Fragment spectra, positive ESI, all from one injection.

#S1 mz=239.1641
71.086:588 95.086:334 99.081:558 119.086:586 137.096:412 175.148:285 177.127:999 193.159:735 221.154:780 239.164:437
The ion is C14H23O3+. Estimated probability 1.00. Observed at 431 s.
Annotated peaks: 239.164 precursor; 221.154 C14H21O2+ (loss of H2O); 193.159 C13H21O+ (loss of CH2O2); 177.127 C12H17O+ (loss of C2H6O2); 175.148 C13H19+ (loss of CH2O2 + H2O); 137.096 C9H13O+; 119.086 C9H11+; 99.081 C6H11O+; 95.086 C7H11+; 71.086 C5H11+

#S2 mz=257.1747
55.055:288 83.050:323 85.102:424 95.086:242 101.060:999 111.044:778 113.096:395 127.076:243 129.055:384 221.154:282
The ion is C14H25O4+. Estimated probability 1.00. Observed at 431 s.
Annotated peaks: 221.154 C14H21O2+ (loss of 2 H2O); 129.055 C6H9O3+; 127.076 C7H11O2+; 113.096 C7H13O+; 111.044 C6H7O2+; 101.060 C5H9O2+; 95.086 C7H11+; 85.102 C6H13+; 83.050 C5H7O+; 55.055 C4H7+

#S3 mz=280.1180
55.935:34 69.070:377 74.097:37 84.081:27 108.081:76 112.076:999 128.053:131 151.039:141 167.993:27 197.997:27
Ion C14H18NO5+, likely [M+H]+ of C14H17NO5; structure open. Estimated probability 0.92. Observed at 431 s.
Annotated peaks: 151.039 C8H7O3+; 112.076 C6H10NO+; 108.081 C7H10N+; 69.070 C5H9+

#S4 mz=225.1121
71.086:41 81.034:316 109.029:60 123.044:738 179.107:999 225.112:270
Ion C12H17O4+, likely [M+H]+ of C12H16O4; structure open. Estimated probability 0.99. Observed at 432 s.
Annotated peaks: 225.112 precursor; 179.107 C11H15O2+ (loss of CH2O2); 123.044 C7H7O2+; 109.029 C6H5O2+; 81.034 C5H5O+; 71.086 C5H11+

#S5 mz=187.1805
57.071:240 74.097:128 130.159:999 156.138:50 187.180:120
Ion C10H23N2O+, likely [M+H]+ of C10H22N2O; structure open. Estimated probability 0.96. Observed at 433 s.
Annotated peaks: 187.180 precursor; 156.138 C9H18NO+ (loss of CH5N); 130.159 C8H20N+ (loss of C2H3NO); 74.097 C4H12N+; 57.071 C4H9+
Possible structures for C10H22N2O [M+H]+ (probability): 1,1-dibutyl-3-methylurea, CCCCN(CCCC)C(=O)NC, p=0.31; something else, p=0.69

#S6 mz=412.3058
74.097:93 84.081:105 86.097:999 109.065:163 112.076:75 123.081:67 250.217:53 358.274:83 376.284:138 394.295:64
Ion C23H42NO5+, likely [M+H]+ of C23H41NO5; structure open. Estimated probability 0.76. Observed at 434 s.
Annotated peaks: 250.217 C16H28NO+; 123.081 C8H11O+; 112.076 C6H10NO+; 109.065 C7H9O+; 86.097 C5H12N+; 84.081 C5H10N+; 74.097 C4H12N+

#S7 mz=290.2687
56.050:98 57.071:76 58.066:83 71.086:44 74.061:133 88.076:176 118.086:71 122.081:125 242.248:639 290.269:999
Ion C16H36NO3+, likely [M+H]+ of C16H35NO3; structure open. Class: Organonitrogen compounds. Estimated probability 0.90. Observed at 434 s.
Annotated peaks: 290.269 precursor; 242.248 C15H32NO+ (loss of CH4O2); 122.081 C4H12NO3+; 118.086 C5H12NO2+; 88.076 C4H10NO+; 74.061 C3H8NO+; 71.086 C5H11+; 58.066 C3H8N+; 57.071 C4H9+; 56.050 C3H6N+
Possible structures for C16H35NO3 [M+H]+ (probability): N,N-bis(2-hydroxyethyl)dodecan-1-amine oxide, CCCCCCCCCCCC[N+]([O-])(CCO)CCO, p=0.49; something else, p=0.51

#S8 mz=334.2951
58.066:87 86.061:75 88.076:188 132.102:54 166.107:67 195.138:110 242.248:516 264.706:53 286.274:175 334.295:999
Ion C18H40NO4+, likely [M+H]+ of C18H39NO4; structure open. Estimated probability 0.92. Observed at 435 s.
Annotated peaks: 334.295 precursor; 286.274 C17H36NO2+ (loss of CH4O2); 242.248 C15H32NO+ (loss of C3H8O3); 166.107 C6H16NO4+; 132.102 C6H14NO2+; 88.076 C4H10NO+; 86.061 C4H8NO+; 58.066 C3H8N+
Possible structures for C18H39NO4 [M+H]+ (probability): CCCCCCCCCCCC[N+]([O-])(CCO)CCOCCO (in silico), p=0.12; 3-[2,3-dihydroxypropyl(dodecyl)amino]propane-1,2-diol, CCCCCCCCCCCCN(CC(O)CO)CC(O)CO, p=0.11; something else, p=0.77

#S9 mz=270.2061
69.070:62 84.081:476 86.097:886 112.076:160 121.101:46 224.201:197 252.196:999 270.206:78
Ion C15H28NO3+, likely [M+H]+ of C15H27NO3; structure open. Estimated probability 1.00. Observed at 437 s.
Annotated peaks: 270.206 precursor; 252.196 C15H26NO2+ (loss of H2O); 224.201 C14H26NO+ (loss of CH2O2); 121.101 C9H13+; 112.076 C6H10NO+; 86.097 C5H12N+; 84.081 C5H10N+; 69.070 C5H9+
Possible structures for C15H27NO3 [M+H]+ (probability): 10-oxo-10-piperidin-1-yldecanoic acid, O=C(O)CCCCCCCCC(=O)N1CCCCC1 (in silico), p=0.21; something else, p=0.79

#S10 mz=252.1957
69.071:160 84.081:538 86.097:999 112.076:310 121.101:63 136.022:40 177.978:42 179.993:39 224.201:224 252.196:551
The ion is C15H26NO2+. Estimated probability 1.00. Observed at 438 s.
Annotated peaks: 252.196 precursor; 224.201 C14H26NO+ (loss of CO); 121.101 C9H13+; 112.076 C6H10NO+; 86.097 C5H12N+; 84.081 C5H10N+; 69.071 C5H9+

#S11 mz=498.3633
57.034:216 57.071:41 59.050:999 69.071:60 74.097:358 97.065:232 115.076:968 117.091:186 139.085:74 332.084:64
The ion is C24H52NO9+. Estimated probability 0.95. Observed at 439 s.
Annotated peaks: 117.091 C6H13O2+; 115.076 C6H11O2+; 97.065 C6H9O+; 69.071 C5H9+; 59.050 C3H7O+; 57.071 C4H9+; 57.034 C3H5O+

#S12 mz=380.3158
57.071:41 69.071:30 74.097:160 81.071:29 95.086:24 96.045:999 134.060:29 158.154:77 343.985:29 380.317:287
The ion is C23H42NO3+. Estimated probability 0.98. Observed at 440 s.
Annotated peaks: 380.317 precursor; 158.154 C9H20NO+; 96.045 C5H6NO+; 74.097 C4H12N+; 57.071 C4H9+

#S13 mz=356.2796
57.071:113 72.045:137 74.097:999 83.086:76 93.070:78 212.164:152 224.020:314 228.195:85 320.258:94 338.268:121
The ion is C20H38NO4+. Estimated probability 0.98. Observed at 440 s.
Annotated peaks: 320.258 C20H34NO2+ (loss of 2 H2O); 93.070 C7H9+; 83.086 C6H11+; 57.071 C4H9+

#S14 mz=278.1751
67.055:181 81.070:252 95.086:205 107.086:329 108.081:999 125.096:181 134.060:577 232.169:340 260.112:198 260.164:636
Ion C16H24NO3+, likely [M+H]+ of C16H23NO3; structure open. Estimated probability 0.94. Observed at 441 s.
Annotated peaks: 232.169 C15H22NO+ (loss of CH2O2); 134.060 C8H8NO+; 125.096 C8H13O+; 108.081 C7H10N+; 107.086 C8H11+; 95.086 C7H11+; 81.070 C6H9+; 67.055 C5H7+

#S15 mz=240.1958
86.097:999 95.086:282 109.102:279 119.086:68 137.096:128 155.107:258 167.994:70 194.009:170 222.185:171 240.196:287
Ion C14H26NO2+, likely [M+H]+ of C14H25NO2; structure open. Estimated probability 0.92. Observed at 442 s.
Annotated peaks: 240.196 precursor; 222.185 C14H24NO+ (loss of H2O); 155.107 C9H15O2+ (loss of C5H11N); 137.096 C9H13O+; 119.086 C9H11+; 109.102 C8H13+; 95.086 C7H11+; 86.097 C5H12N+

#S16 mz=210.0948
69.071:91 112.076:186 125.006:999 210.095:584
Ion C11H16NOS+, likely [M+H]+ of C11H15NOS; structure open. Estimated probability 0.98. Observed at 444 s.
Annotated peaks: 210.095 precursor; 125.006 C6H5OS+ (loss of C5H11N); 112.076 C6H10NO+ (loss of C5H6S); 69.071 C5H9+
Possible structures for C11H15NOS [M+H]+ (probability): (4-methylthiophen-2-yl)-piperidin-1-ylmethanone, Cc1csc(C(=O)N2CCCCC2)c1, p=0.16; (5-methylthiophen-2-yl)-piperidin-1-ylmethanone, Cc1ccc(C(=O)N2CCCCC2)s1, p=0.04; something else, p=0.80

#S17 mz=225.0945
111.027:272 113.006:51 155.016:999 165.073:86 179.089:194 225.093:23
The ion is C12H17O2S+. Estimated probability 0.99. Observed at 445 s.
Annotated peaks: 225.093 precursor; 179.089 C11H15S+ (loss of CH2O2); 165.073 C10H13S+ (loss of C2H4O2); 155.016 C7H7O2S+ (loss of C5H10); 113.006 C5H5OS+; 111.027 C6H7S+

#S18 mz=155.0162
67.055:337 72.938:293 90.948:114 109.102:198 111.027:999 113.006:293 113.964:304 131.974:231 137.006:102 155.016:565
The ion is C7H7O2S+. Estimated probability 0.98. Observed at 446 s.
Annotated peaks: 155.016 precursor; 137.006 C7H5OS+ (loss of H2O); 113.006 C5H5OS+ (loss of C2H2O); 111.027 C6H7S+ (loss of CO2); 67.055 C5H7+ (loss of C2O2S)

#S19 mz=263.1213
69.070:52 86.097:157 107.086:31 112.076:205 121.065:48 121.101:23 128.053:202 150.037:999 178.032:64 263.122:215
Ion C14H19N2OS+, likely [M+H]+ of C14H18N2OS; structure open. Estimated probability 0.95. Observed at 447 s.
Annotated peaks: 263.122 precursor; 178.032 C9H8NOS+ (loss of C5H11N); 150.037 C8H8NS+; 128.053 C6H10NS+; 121.065 C8H9O+; 112.076 C6H10NO+; 86.097 C5H12N+; 69.070 C5H9+

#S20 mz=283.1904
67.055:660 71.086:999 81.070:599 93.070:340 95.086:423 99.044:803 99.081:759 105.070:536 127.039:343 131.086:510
The ion is C16H27O4+. Estimated probability 0.99. Observed at 448 s.
Annotated peaks: 131.086 C10H11+; 127.039 C6H7O3+; 105.070 C8H9+; 99.081 C6H11O+; 99.044 C5H7O2+; 95.086 C7H11+; 93.070 C7H9+; 81.070 C6H9+; 71.086 C5H11+; 67.055 C5H7+

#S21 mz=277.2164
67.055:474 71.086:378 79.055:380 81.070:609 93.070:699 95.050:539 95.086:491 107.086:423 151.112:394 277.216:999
The ion is C18H29O2+. Estimated probability 1.00. Observed at 448 s.
Annotated peaks: 277.216 precursor; 151.112 C10H15O+; 107.086 C8H11+; 95.086 C7H11+; 95.050 C6H7O+; 93.070 C7H9+; 81.070 C6H9+; 79.055 C6H7+; 71.086 C5H11+; 67.055 C5H7+

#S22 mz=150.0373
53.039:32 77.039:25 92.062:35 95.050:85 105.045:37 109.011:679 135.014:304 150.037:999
The ion is C8H8NS+. Estimated probability 1.00. Observed at 450 s.
Annotated peaks: 150.037 precursor; 135.014 C7H5NS+•; 109.011 C6H5S+ (loss of C2H3N); 53.039 C4H5+ (loss of C4H3NS)

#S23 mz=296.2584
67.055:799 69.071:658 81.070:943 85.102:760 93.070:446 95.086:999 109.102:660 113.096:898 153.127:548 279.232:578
The ion is C18H34NO2+. Estimated probability 1.00. Observed at 450 s.
Annotated peaks: 279.232 C18H31O2+ (loss of NH3); 153.127 C10H17O+; 113.096 C7H13O+; 109.102 C8H13+; 95.086 C7H11+; 93.070 C7H9+; 85.102 C6H13+; 81.070 C6H9+; 69.071 C5H9+; 67.055 C5H7+

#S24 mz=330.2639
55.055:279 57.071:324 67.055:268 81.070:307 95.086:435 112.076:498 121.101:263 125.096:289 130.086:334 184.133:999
The ion is C18H36NO4+. Estimated probability 1.00. Observed at 450 s.
Annotated peaks: 184.133 C10H18NO2+; 125.096 C8H13O+; 121.101 C9H13+; 95.086 C7H11+; 81.070 C6H9+; 67.055 C5H7+; 57.071 C4H9+; 55.055 C4H7+

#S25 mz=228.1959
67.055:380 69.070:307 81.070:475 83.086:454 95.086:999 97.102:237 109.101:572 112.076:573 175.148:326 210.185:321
The ion is C13H26NO2+. Estimated probability 0.97. Observed at 450 s.
Annotated peaks: 210.185 C13H24NO+ (loss of H2O); 175.148 C13H19+ (loss of 2 H2O + NH3); 112.076 C6H10NO+; 109.101 C8H13+; 97.102 C7H13+; 95.086 C7H11+; 83.086 C6H11+; 81.070 C6H9+; 69.070 C5H9+; 67.055 C5H7+

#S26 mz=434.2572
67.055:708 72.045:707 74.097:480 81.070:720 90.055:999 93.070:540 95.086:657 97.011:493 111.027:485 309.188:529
Ion C21H40NO6S+, likely [M+H]+ of C21H39NO6S; structure open. Estimated probability 0.71. Observed at 452 s.
Annotated peaks: 309.188 C18H29O2S+; 111.027 C6H7S+; 97.011 C5H5S+; 95.086 C7H11+; 93.070 C7H9+; 90.055 C3H8NO2+; 81.070 C6H9+; 74.097 C4H12N+; 72.045 C3H6NO+; 67.055 C5H7+

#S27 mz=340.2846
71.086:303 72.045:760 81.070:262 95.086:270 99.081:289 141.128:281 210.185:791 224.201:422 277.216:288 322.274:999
The ion is C20H38NO3+. Estimated probability 1.00. Observed at 452 s.
Annotated peaks: 322.274 C20H36NO2+ (loss of H2O); 277.216 C18H29O2+ (loss of C2H9NO); 224.201 C14H26NO+; 210.185 C13H24NO+; 141.128 C9H17O+; 99.081 C6H11O+; 95.086 C7H11+; 81.070 C6H9+; 72.045 C3H6NO+; 71.086 C5H11+

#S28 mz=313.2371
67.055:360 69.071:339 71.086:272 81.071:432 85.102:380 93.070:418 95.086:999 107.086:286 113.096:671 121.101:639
The ion is C18H33O4+. Estimated probability 1.00. Observed at 453 s.
Annotated peaks: 121.101 C9H13+; 113.096 C7H13O+; 107.086 C8H11+; 95.086 C7H11+; 93.070 C7H9+; 85.102 C6H13+; 81.071 C6H9+; 71.086 C5H11+; 69.071 C5H9+; 67.055 C5H7+

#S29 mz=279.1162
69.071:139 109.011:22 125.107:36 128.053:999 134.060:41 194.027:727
Ion C14H19N2O2S+, likely [M+H]+ of C14H18N2O2S; structure open. Estimated probability 0.99. Observed at 453 s.
Annotated peaks: 194.027 C9H8NO2S+ (loss of C5H11N); 134.060 C8H8NO+; 128.053 C6H10NS+; 69.071 C5H9+
Possible structures for C14H18N2O2S [M+H]+ (probability): CN(C(=S)N1CCCCC1)c1ccc(C(=O)O)cc1 (in silico), p=0.11; something else, p=0.89

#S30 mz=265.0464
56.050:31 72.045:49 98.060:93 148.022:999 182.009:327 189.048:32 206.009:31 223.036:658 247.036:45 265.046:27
Ion C12H13N2OS2+, likely [M+H]+ of C12H12N2OS2; structure open. Estimated probability 0.86. Observed at 454 s.
Annotated peaks: 265.046 precursor; 247.036 C12H11N2S2+ (loss of H2O); 223.036 C10H11N2S2+ (loss of C2H2O); 182.009 C8H8NS2+ (loss of C4H5NO); 148.022 C8H6NS+; 98.060 C5H8NO+; 72.045 C3H6NO+

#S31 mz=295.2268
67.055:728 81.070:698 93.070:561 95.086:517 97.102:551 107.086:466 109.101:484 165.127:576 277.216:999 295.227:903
The ion is C18H31O3+. Estimated probability 1.00. Observed at 455 s.
Annotated peaks: 295.227 precursor; 277.216 C18H29O2+ (loss of H2O); 165.127 C11H17O+; 109.101 C8H13+; 107.086 C8H11+; 97.102 C7H13+; 95.086 C7H11+; 93.070 C7H9+; 81.070 C6H9+; 67.055 C5H7+

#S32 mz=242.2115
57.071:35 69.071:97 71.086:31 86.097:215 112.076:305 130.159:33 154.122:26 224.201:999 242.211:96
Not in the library, but it fragments like 3-hydroxynonanoyl amylamine (CCCCCCC(O)CC(=O)NCCCCC) offset by -2.0157 = -H2. Likely C14H27NO2, observed as [M+H]+. Most simply two fewer hydrogens (one more ring or double bond), position undetermined. The link is tentative. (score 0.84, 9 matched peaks). Observed at 456 s.
Annotated peaks: 242.211 precursor; 224.201 C14H26NO+ (loss of H2O); 154.122 C9H16NO+ (loss of C5H12O); 112.076 C6H10NO+; 86.097 C5H12N+; 71.086 C5H11+; 69.071 C5H9+; 57.071 C4H9+

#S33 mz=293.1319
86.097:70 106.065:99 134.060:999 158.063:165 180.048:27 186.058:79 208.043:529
Ion C15H21N2O2S+, likely [M+H]+ of C15H20N2O2S; structure open. Estimated probability 0.89. Observed at 456 s.
Annotated peaks: 208.043 C10H10NO2S+ (loss of C5H11N); 186.058 C8H12NO2S+; 158.063 C7H12NOS+; 134.060 C8H8NO+; 106.065 C7H8N+; 86.097 C5H12N+
Possible structures for C15H20N2O2S [M+H]+ (probability): CN(C(=O)SCC(=O)N1CCCCC1)c1ccccc1 (in silico), p=0.11; something else, p=0.89

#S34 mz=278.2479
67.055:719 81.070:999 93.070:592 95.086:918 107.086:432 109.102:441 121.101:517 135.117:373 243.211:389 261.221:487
The ion is C18H32NO+. Estimated probability 0.98. Observed at 457 s.
Annotated peaks: 261.221 C18H29O+ (loss of NH3); 243.211 C18H27+ (loss of H2O + NH3); 135.117 C10H15+; 121.101 C9H13+; 109.102 C8H13+; 107.086 C8H11+; 95.086 C7H11+; 93.070 C7H9+; 81.070 C6H9+; 67.055 C5H7+

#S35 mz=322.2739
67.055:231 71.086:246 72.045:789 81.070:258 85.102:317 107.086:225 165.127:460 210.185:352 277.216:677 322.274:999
The ion is C20H36NO2+. Estimated probability 1.00. Observed at 458 s.
Annotated peaks: 322.274 precursor; 277.216 C18H29O2+ (loss of C2H7N); 210.185 C13H24NO+; 165.127 C11H17O+; 107.086 C8H11+; 85.102 C6H13+; 81.070 C6H9+; 72.045 C3H6NO+; 71.086 C5H11+; 67.055 C5H7+

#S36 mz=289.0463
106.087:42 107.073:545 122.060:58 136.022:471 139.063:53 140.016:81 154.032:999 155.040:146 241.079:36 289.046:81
Ion C14H13N2OS2+, likely [M+H]+ of C14H12N2OS2; structure open. Estimated probability 0.97. Observed at 459 s.
Annotated peaks: 289.046 precursor; 155.040 C7H9NOS+•; 154.032 C7H8NOS+; 140.016 C6H6NOS+; 136.022 C7H6NS+; 122.060 C7H8NO+; 107.073 C7H9N+•

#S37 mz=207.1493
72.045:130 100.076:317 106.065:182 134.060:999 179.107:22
Ion C12H19N2O+, likely [M+H]+ of C12H18N2O; structure open. Class: Benzene and substituted derivatives. Estimated probability 0.92. Observed at 460 s.
Annotated peaks: 134.060 C8H8NO+ (loss of C4H11N); 106.065 C7H8N+; 100.076 C5H10NO+; 72.045 C3H6NO+

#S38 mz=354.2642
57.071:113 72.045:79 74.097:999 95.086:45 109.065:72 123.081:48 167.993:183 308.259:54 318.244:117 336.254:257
The ion is C20H36NO4+. Estimated probability 1.00. Observed at 462 s.
Annotated peaks: 336.254 C20H34NO3+ (loss of H2O); 318.244 C20H32NO2+ (loss of 2 H2O); 308.259 C19H34NO2+ (loss of CH2O2); 123.081 C8H11O+; 109.065 C7H9O+; 95.086 C7H11+; 74.097 C4H12N+; 72.045 C3H6NO+; 57.071 C4H9+

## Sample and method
Instrument: Q Exactive HF
Preparation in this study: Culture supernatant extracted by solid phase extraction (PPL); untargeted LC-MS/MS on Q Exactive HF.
Material: culture supernatant
Extract: solid phase extraction (PPL)
Data set: Iron Oxidizing Bacteria Exo-Metabolomics
Accession: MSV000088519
